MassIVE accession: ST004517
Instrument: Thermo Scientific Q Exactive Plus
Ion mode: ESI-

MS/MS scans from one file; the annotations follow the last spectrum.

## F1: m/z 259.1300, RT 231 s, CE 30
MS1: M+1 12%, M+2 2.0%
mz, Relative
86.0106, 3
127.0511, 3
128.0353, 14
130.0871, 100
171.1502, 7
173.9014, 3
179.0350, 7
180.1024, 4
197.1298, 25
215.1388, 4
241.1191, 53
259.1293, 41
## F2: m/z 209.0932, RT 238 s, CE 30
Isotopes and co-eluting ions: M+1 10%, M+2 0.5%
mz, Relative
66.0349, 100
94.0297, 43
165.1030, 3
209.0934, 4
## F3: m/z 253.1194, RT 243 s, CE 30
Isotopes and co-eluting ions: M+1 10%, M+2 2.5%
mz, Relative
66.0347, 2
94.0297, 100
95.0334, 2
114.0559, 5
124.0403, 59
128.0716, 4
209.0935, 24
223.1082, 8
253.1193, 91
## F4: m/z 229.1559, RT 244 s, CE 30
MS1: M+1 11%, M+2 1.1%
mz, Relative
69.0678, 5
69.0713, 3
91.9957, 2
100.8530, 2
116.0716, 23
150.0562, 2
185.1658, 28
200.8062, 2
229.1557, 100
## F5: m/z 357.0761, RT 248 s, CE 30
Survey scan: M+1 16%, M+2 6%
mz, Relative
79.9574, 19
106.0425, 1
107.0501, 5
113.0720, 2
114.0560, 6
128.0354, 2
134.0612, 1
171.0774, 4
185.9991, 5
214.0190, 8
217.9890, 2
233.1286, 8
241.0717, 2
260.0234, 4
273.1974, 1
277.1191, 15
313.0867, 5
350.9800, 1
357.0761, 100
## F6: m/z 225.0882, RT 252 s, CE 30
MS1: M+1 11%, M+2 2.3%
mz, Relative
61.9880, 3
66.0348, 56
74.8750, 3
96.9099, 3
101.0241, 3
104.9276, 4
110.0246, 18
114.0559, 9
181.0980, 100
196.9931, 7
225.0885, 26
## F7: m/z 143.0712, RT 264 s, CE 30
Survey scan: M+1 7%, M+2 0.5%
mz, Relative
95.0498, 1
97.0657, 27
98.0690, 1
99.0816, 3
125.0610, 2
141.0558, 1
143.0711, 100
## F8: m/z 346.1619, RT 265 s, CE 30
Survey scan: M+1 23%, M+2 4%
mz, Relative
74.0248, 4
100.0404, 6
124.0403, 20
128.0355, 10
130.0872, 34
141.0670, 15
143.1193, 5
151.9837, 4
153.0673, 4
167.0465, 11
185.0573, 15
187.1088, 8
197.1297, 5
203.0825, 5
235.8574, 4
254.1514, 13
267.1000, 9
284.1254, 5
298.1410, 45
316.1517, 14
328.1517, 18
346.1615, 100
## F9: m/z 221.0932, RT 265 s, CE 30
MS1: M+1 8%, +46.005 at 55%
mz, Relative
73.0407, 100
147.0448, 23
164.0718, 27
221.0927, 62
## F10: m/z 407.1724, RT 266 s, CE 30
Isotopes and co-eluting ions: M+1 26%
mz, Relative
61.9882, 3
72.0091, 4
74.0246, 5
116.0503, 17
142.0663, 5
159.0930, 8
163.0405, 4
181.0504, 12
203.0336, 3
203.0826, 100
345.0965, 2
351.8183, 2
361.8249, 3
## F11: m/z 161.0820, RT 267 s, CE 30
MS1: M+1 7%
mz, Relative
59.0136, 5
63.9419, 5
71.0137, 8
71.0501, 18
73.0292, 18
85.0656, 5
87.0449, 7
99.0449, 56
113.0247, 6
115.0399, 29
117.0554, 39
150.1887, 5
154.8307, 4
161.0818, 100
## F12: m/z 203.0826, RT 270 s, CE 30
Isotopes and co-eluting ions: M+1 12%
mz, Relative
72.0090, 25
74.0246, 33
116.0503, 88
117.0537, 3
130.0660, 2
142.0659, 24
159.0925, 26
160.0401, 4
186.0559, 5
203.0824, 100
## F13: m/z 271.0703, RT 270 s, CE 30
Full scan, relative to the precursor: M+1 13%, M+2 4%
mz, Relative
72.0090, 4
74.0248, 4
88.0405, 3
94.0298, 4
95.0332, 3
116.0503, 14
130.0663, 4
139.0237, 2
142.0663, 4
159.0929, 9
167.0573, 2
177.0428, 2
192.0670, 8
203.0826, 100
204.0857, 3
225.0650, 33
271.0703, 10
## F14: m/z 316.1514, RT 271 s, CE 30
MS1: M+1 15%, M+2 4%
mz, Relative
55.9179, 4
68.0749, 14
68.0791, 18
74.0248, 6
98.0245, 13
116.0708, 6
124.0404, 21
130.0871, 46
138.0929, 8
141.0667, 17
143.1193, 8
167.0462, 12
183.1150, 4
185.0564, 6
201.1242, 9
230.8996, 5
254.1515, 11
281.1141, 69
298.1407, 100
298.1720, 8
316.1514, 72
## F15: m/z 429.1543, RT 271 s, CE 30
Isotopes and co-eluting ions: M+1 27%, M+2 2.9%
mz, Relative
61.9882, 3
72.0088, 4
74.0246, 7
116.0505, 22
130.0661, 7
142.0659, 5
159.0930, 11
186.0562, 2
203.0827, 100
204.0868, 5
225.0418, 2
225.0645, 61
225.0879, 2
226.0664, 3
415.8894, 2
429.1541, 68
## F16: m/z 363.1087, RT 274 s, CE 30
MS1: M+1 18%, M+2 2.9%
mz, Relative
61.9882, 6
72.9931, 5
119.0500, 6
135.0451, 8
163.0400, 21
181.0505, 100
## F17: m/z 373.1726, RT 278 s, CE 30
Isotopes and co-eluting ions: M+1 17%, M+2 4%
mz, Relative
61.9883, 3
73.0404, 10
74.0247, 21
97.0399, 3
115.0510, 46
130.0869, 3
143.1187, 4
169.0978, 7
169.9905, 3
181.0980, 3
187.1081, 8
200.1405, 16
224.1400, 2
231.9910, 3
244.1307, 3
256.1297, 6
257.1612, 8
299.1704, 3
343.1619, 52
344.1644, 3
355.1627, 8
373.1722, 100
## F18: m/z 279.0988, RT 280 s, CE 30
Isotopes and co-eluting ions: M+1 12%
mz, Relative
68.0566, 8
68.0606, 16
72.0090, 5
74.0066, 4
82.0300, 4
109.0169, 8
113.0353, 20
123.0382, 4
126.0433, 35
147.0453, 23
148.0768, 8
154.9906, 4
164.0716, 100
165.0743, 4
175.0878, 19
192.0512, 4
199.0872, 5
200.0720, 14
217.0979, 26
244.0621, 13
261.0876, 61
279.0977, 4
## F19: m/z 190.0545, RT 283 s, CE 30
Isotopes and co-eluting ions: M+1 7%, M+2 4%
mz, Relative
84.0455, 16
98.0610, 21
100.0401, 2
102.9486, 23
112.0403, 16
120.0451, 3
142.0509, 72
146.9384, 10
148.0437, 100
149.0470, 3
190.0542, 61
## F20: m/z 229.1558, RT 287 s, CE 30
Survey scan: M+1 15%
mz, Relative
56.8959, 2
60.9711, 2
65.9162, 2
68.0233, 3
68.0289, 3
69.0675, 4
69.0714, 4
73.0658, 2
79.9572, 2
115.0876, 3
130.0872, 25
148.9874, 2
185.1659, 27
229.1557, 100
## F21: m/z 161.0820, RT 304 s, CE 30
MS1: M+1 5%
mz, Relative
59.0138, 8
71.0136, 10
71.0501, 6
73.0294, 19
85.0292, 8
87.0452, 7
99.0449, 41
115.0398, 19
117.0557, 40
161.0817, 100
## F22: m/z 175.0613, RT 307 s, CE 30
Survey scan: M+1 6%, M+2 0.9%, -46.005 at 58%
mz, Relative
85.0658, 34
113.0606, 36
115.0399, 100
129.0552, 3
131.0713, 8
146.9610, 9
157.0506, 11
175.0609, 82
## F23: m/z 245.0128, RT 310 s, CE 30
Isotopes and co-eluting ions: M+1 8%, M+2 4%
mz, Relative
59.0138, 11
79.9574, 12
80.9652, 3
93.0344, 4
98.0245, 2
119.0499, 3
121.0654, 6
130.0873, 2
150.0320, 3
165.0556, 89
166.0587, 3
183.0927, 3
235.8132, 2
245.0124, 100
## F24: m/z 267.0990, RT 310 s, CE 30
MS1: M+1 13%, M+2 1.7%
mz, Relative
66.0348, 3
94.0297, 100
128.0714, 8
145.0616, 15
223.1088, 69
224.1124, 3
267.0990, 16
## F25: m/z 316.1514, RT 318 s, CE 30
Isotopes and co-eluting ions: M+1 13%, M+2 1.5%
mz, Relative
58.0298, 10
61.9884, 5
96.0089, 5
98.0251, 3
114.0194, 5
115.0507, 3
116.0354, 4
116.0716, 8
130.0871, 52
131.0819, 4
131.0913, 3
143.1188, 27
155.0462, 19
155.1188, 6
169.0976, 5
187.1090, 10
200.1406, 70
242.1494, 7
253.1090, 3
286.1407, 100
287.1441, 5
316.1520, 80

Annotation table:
F1 (259.1300): Likely formula C11H20N2O5 ([M-H]-, ion C11H19N2O5-). Class: Carboxylic acids and derivatives.
Chance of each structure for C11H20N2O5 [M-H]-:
  Glu-Leu, CC(C)CC(NC(=O)C(N)CCC(=O)O)C(=O)O (18%)
  glutamylisoleucine, CCC(C)C(NC(=O)C(N)CCC(=O)O)C(=O)O (11%)
  something else (71%)
F2 (209.0932): Main product ions: 94.0297 C5H4NO-, 66.0349 C4H4N-. Composition C10H13N2O3-; not identified further. Confidence 0.99.
F3 (253.1194): Likely formula C12H18N2O4 ([M-H]-, ion C12H17N2O4-).
Chance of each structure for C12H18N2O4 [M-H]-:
  pyrraline, NC(CCCCn1c(C=O)ccc1CO)C(=O)O (23%)
  Pyridosine, Cc1cc(=O)c(O)cn1CCCCC(N)C(=O)O (6%)
  NC(CCCC[n+]1cc([O-])cc(CO)c1)C(=O)O (3%)
  CCCCC(Nn1c(C=O)ccc1CO)C(=O)O (3%)
  something else (65%)
F4 (229.1559): Likely formula C11H22N2O3 ([M-H]-, ion C11H21N2O3-).
Chance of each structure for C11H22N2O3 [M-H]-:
  Leucylvaline, CC(C)CC(N)C(=O)NC(C(=O)O)C(C)C (12%)
  H-Ile-Val-OH, CCC(C)C(N)C(=O)NC(C(=O)O)C(C)C (4%)
  something else (84%)
F5 (357.0761): Likely formula C14H18N2O7S ([M-H]-, ion C14H17N2O7S-). Class: Carboxylic acids and derivatives.
Chance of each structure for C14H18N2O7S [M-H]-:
  NC(Cc1ccc(OS(=O)(=O)O)cc1)C(=O)N1CCCC1C(=O)O (in silico) (19%)
  something else (81%)
F6 (225.0882): Likely formula C10H14N2O4 ([M-H]-, ion C10H13N2O4-). Class: Carboxylic acids and derivatives.
Chance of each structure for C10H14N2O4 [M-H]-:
  NC(CCCn1cccc1C(=O)O)C(=O)O (in silico) (21%)
  O=C(O)C1=NCCC1C1CCC(C(=O)O)N1 (4%)
  something else (75%)
F7 (143.0712): Composition C7H11O3-; not identified further. Confidence 0.92.
F8 (346.1619): Fragment formulas: 298.1410 C13H20N3O5-, 130.0872 C6H12NO2-. Likely formula C14H25N3O7 ([M-H]-, ion C14H24N3O7-). Class: Polypeptides. Confidence 0.99.
Chance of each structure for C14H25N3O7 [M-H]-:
  Glu-Ser-Leu, CC(C)CC(NC(=O)C(CO)NC(=O)C(N)CCC(=O)O)C(=O)O (13%)
  Glu-Ser-Ile, CCC(C)C(NC(=O)C(CO)NC(=O)C(N)CCC(=O)O)C(=O)O (9%)
  something else (78%)
F9 (221.0932): Fragment formulas: 164.0718 C9H10NO2-, 147.0448 C9H7O2-, 73.0407 C2H5N2O-. Composition C11H13N2O3-; not identified further. Confidence 1.00.
F10 (407.1724): Composition C22H23N4O4-; not identified further.
F11 (161.0820): Composition C7H13O4-; not identified further. Confidence 1.00.
F12 (203.0826): Level 2: Tryptophan | C11H12N2O2 | [M-H]- | NC(Cc1c[nH]c2ccccc12)C(=O)O May be an in-source fragment of F13.
F13 (271.0703): Composition C12H12N2NaO4-; not identified further. Another ion of the same compound would help confirm this.
F14 (316.1514): Likely formula C13H23N3O6 ([M-H]-, ion C13H22N3O6-). Confidence 0.98.
Chance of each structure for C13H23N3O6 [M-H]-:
  Asp-Ala-Ile, CCC(C)C(NC(=O)C(C)NC(=O)C(N)CC(=O)O)C(=O)O (8%)
  Asp-Ala-Leu, CC(C)CC(NC(=O)C(C)NC(=O)C(N)CC(=O)O)C(=O)O (4%)
  something else (88%)
F15 (429.1543): Composition C22H22N4NaO4-; not identified further. Another ion of the same compound would help confirm this. Confidence 0.94.
F16 (363.1087): Composition C18H19O8-; not identified further.
F17 (373.1726): Likely formula C15H26N4O7 ([M-H]-, ion C15H25N4O7-).
F18 (279.0988): [M-H]- of Asp-Phe (C13H16N2O5); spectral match. C(=O)(O)CC(N)C(O)=NC(Cc1ccccc1)C(=O)O
F19 (190.0545): [M-H]- of N-acetyl-dl-methionine (C7H13NO3S); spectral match. CSCCC(NC(C)=O)C(=O)O
F20 (229.1558): Likely formula C11H22N2O3 ([M-H]-, ion C11H21N2O3-). Confidence 0.96.
Chance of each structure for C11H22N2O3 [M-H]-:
  Valylleucine, CC(C)CC(NC(=O)C(N)C(C)C)C(=O)O (19%)
  ValylIsoleucine, CCC(C)C(NC(=O)C(N)C(C)C)C(=O)O (10%)
  something else (71%)
F21 (161.0820): Composition C7H13O4-; not identified further. Confidence 1.00.
F22 (175.0613): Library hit: 2-Isopropylmalic acid; C7H12O5; [M-H]-; CC(C)C(O)(CC(=O)O)C(=O)O.
F23 (245.0128): Likely formula C9H10O6S ([M-H]-, ion C9H9O6S-).
Chance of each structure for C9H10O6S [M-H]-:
  2-[4-(sulfooxy)phenyl]propanoic acid, CC(C(=O)O)c1ccc(OS(=O)(=O)O)cc1 (13%)
  3-[4-(sulfooxy)phenyl]propanoic acid, O=C(O)CCc1ccc(OS(=O)(=O)O)cc1 (12%)
  3-(3-Hydroxyphenyl)propionic acid sulfate, O=C(O)CCc1cccc(OS(=O)(=O)O)c1 (11%)
  something else (64%)
F24 (267.0990): Assigned ions: 223.1088 C11H15N2O3-, 94.0297 C5H4NO-. Likely formula C12H16N2O5 ([M-H]-, ion C12H15N2O5-). Confidence 0.97.
Chance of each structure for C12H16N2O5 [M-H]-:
  NC(CCCCn1cc(C(=O)O)ccc1=O)C(=O)O (18%)
  NC(CCCCn1c(C=O)ccc1C(=O)O)C(=O)O (in silico) (15%)
  something else (67%)
F25 (316.1514): Likely formula C13H23N3O6 ([M-H]-, ion C13H22N3O6-).
